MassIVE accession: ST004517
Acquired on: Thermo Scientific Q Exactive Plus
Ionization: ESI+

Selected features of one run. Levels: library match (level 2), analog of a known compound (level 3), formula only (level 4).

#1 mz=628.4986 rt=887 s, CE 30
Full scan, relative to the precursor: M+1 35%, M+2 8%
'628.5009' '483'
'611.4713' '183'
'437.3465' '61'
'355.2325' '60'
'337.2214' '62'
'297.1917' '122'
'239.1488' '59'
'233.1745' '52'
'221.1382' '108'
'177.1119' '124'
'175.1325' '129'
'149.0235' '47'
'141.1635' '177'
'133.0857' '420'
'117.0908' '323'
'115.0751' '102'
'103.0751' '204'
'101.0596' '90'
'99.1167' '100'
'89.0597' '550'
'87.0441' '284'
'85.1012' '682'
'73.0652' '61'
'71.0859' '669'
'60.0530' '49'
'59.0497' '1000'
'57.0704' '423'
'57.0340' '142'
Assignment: Likely formula C32H66O10 ([M+NH4]+, ion C32H70NO10+). (p = 0.94).
Chance of each structure for C32H66O10 [M+NH4]+: 17% CCCCCCCCCCOCC(C)OCC(C)OCC(C)OCC(C)OCCOCCOCCOCCOCCO (in silico); 83% other

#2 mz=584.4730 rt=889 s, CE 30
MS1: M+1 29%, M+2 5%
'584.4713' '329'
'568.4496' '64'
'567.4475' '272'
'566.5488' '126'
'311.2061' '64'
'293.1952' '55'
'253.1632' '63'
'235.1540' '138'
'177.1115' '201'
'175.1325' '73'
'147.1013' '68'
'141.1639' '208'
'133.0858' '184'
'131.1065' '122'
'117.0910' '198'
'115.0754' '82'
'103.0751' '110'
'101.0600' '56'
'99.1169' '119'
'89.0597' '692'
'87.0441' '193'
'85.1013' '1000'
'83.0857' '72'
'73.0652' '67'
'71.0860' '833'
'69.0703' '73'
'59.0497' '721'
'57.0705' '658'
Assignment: Likely formula C30H62O9 ([M+NH4]+, ion C30H66NO9+). Class: Organooxygen compounds. (p = 0.95).
Chance of each structure for C30H62O9 [M+NH4]+: 22% CCCCCCCCCCOCC(C)OCC(C)OCC(C)OCC(C)OCCOCCOCCOCCO (in silico); 78% other

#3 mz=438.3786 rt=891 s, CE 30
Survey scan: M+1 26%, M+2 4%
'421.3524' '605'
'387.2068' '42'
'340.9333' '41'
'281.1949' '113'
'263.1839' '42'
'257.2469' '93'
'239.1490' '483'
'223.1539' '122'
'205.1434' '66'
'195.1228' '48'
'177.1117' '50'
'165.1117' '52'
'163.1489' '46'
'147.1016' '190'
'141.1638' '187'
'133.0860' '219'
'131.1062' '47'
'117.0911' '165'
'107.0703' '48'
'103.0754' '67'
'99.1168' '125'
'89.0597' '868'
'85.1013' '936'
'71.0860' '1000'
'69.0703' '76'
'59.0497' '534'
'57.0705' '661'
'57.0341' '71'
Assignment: Likely formula C23H48O6 ([M+NH4]+, ion C23H52NO6+). (p = 0.96).
Chance of each structure for C23H48O6 [M+NH4]+: 16% CCCCCCCCCCOCC(C)OCC(C)OCC(C)OCCOCCO (in silico); 84% other

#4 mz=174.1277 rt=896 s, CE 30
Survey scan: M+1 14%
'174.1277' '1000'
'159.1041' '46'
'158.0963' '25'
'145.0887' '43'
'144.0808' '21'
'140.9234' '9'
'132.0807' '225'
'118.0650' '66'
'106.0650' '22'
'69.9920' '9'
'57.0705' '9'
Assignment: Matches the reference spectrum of 2,2,4-Trimethyl-1,2-dihydroquinoline. Formula C12H15N, ion [M+H]+, structure CC1=CC(C)(C)Nc2ccccc21. Class: Organoheterocyclic compounds / Quinolines and derivatives.

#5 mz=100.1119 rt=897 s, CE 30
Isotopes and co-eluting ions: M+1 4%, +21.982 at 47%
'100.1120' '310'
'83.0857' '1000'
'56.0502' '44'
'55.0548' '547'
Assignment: Ion formula C6H14N+; adduct and structure open. (p = 1.00)

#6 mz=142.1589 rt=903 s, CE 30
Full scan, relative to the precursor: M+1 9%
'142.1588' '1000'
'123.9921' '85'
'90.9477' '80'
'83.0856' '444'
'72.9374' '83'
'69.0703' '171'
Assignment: Ion formula C9H20N+; adduct and structure open. (p = 1.00)

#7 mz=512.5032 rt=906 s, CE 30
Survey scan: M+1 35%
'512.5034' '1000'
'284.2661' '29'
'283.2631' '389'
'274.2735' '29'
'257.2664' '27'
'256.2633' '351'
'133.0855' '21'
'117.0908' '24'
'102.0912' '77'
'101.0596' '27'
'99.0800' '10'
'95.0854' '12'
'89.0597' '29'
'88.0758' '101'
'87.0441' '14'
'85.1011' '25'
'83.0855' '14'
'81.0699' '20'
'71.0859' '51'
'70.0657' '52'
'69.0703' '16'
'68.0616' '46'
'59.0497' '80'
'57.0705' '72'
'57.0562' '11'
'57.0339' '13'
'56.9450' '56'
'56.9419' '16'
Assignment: Ion formula C32H66NO3+; adduct and structure open. (p = 0.99)

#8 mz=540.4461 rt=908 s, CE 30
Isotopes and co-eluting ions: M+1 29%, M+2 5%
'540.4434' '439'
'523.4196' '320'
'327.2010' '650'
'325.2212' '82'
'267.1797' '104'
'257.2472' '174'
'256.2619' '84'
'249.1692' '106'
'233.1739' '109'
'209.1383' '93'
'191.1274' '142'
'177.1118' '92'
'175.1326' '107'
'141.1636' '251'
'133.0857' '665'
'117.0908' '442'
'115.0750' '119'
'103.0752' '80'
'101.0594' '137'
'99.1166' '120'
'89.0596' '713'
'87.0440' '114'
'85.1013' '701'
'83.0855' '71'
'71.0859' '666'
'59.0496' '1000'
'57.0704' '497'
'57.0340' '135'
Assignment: Likely formula C28H58O8 ([M+NH4]+, ion C28H62NO8+). Class: Organooxygen compounds. (p = 0.95).
Chance of each structure for C28H58O8 [M+NH4]+: 22% CCCCCCCCCCOCC(C)OCC(C)OCC(C)OCC(C)OCCOCCOCCO (in silico); 78% other

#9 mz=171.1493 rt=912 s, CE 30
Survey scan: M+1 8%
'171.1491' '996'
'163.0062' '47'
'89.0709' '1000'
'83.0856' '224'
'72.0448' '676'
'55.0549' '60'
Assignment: Likely formula C9H18N2O ([M+H]+, ion C9H19N2O+). (p = 0.91).
Chance of each structure for C9H18N2O [M+H]+: 28% 3-Cyclohexyl-1,1-dimethylurea, CN(C)C(=O)NC1CCCCC1; 72% other

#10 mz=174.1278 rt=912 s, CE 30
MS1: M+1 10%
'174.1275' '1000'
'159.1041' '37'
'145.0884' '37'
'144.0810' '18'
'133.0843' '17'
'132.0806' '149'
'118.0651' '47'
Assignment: Fragment formulas: 144.0810 C10H10N+, 132.0806 C9H10N+, 118.0651 C8H8N+. C12H15N, seen as [M+H]+. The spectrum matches 2,2,4-Trimethyl-1,2-dihydroquinoline, CC1=CC(C)(C)Nc2ccccc21 (MSI level 2). Compound class: Organoheterocyclic compounds / Quinolines and derivatives.

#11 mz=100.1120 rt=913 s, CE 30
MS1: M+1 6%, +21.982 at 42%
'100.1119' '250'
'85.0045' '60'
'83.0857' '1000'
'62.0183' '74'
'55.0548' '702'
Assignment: Ion formula C6H14N+; adduct and structure open. Class: Organonitrogen compounds. (p = 1.00)

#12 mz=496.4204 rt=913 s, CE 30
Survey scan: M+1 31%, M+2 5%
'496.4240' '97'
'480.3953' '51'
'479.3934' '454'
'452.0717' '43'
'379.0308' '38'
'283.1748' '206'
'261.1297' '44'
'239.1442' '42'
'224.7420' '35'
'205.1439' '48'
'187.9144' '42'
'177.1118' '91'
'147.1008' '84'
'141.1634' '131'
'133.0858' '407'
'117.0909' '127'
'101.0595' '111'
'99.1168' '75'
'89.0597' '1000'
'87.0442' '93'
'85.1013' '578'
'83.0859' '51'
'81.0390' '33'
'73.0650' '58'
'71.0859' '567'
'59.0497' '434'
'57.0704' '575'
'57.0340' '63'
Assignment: Peaks explained: 479.3934 C26H55O7+, 283.1748 C12H27O7+, 85.1013 C6H13+, 71.0859 C5H11+, 59.0497 C3H7O+, 57.0704 C4H9+. Likely formula C26H54O7 ([M+NH4]+, ion C26H58NO7+). (p = 0.95).
Chance of each structure for C26H54O7 [M+NH4]+: 30% 3,6,9,12,15,18-Hexaoxadotriacontan-1-ol, CCCCCCCCCCCCCCOCCOCCOCCOCCOCCOCCO; 4% CCCCCCCCCCCCOCCOCCOCCOCCOCCOCCOCC; 66% other

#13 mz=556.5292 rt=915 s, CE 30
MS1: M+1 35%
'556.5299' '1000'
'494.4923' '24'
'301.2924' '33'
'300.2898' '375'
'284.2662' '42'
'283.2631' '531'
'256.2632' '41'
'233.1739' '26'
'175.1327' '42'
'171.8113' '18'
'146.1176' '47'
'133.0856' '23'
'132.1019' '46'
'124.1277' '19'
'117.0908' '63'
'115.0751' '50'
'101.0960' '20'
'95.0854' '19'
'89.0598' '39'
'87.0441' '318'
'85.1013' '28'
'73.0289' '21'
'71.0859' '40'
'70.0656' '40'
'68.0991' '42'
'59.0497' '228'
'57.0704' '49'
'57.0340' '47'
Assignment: Ion formula probably C34H70NO4+. (p = 0.78)

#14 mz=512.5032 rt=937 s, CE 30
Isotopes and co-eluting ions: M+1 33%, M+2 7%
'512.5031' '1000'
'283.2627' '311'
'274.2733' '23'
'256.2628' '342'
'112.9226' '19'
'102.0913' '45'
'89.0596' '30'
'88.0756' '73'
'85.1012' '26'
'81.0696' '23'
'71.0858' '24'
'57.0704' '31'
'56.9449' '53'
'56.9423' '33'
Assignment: Ion formula C32H66NO3+; adduct and structure open. (p = 0.99)

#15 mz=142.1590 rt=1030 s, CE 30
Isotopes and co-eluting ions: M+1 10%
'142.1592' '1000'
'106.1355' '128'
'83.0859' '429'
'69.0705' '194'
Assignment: Ion formula C9H20N+; adduct and structure open. (p = 0.99)

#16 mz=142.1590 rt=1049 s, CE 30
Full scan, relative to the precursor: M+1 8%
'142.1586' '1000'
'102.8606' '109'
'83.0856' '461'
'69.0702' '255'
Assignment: Main product ions: 83.0856 C6H11+, 69.0702 C5H9+. Ion formula C9H20N+; adduct and structure open. (p = 0.99)

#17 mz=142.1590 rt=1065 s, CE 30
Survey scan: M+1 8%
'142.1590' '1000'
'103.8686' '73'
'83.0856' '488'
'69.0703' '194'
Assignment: Ion formula C9H20N+; adduct and structure open. (p = 1.00)

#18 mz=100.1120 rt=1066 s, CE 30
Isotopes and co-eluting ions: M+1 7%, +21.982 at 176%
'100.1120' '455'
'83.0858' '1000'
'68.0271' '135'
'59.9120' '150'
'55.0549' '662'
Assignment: Ion formula C6H14N+; adduct and structure open. Class: Organonitrogen compounds. (p = 1.00)

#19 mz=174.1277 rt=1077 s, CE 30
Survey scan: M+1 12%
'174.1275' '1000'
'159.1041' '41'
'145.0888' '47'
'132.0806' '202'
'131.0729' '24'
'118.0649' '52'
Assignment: Likely formula C12H15N ([M+H]+, ion C12H16N+). (p = 0.83).
Chance of each structure for C12H15N [M+H]+: 48% 2,2,4-Trimethyl-1,2-dihydroquinoline, CC1=CC(C)(C)Nc2ccccc21; 52% other

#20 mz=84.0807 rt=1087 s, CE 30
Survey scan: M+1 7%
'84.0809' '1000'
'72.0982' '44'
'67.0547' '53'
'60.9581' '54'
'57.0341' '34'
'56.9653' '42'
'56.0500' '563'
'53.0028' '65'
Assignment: Ion formula C5H10N+; adduct and structure open. (p = 1.00)

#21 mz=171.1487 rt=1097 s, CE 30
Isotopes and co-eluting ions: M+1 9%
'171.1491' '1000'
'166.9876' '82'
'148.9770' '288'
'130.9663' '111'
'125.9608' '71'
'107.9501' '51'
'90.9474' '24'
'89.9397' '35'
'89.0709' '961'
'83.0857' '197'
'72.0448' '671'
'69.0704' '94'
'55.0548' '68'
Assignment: Fragments: 89.0709 C3H9N2O+, 83.0857 C6H11+, 72.0448 C3H6NO+, 69.0704 C5H9+, 55.0548 C4H7+. Likely formula C9H18N2O ([M+H]+, ion C9H19N2O+). (p = 0.95).
Chance of each structure for C9H18N2O [M+H]+: 45% 3-Cyclohexyl-1,1-dimethylurea, CN(C)C(=O)NC1CCCCC1; 55% other

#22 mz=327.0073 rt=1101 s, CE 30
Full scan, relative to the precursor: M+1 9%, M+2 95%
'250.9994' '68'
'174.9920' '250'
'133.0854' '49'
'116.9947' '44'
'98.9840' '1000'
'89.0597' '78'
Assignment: Ion formula probably C9H19Cl3O4P+. (p = 0.80).
Chance of each structure for C9H18Cl3O4P [M+H]+: 19% Tris(2-chloropropyl) phosphate, CC(Cl)COP(=O)(OCC(C)Cl)OCC(C)Cl; 17% Tris(1-chloro-2-propyl)phosphate, CC(CCl)OP(=O)(OC(C)CCl)OC(C)CCl; 6% bis(1-chloropropan-2-yl) 2-chloropropyl phosphate, CC(Cl)COP(=O)(OC(C)CCl)OC(C)CCl; 4% 1-chloropropan-2-yl bis(2-chloropropyl) phosphate, CC(Cl)COP(=O)(OCC(C)Cl)OC(C)CCl; 4% Tris(3-chloropropyl) phosphate, O=P(OCCCCl)(OCCCCl)OCCCCl; 50% other
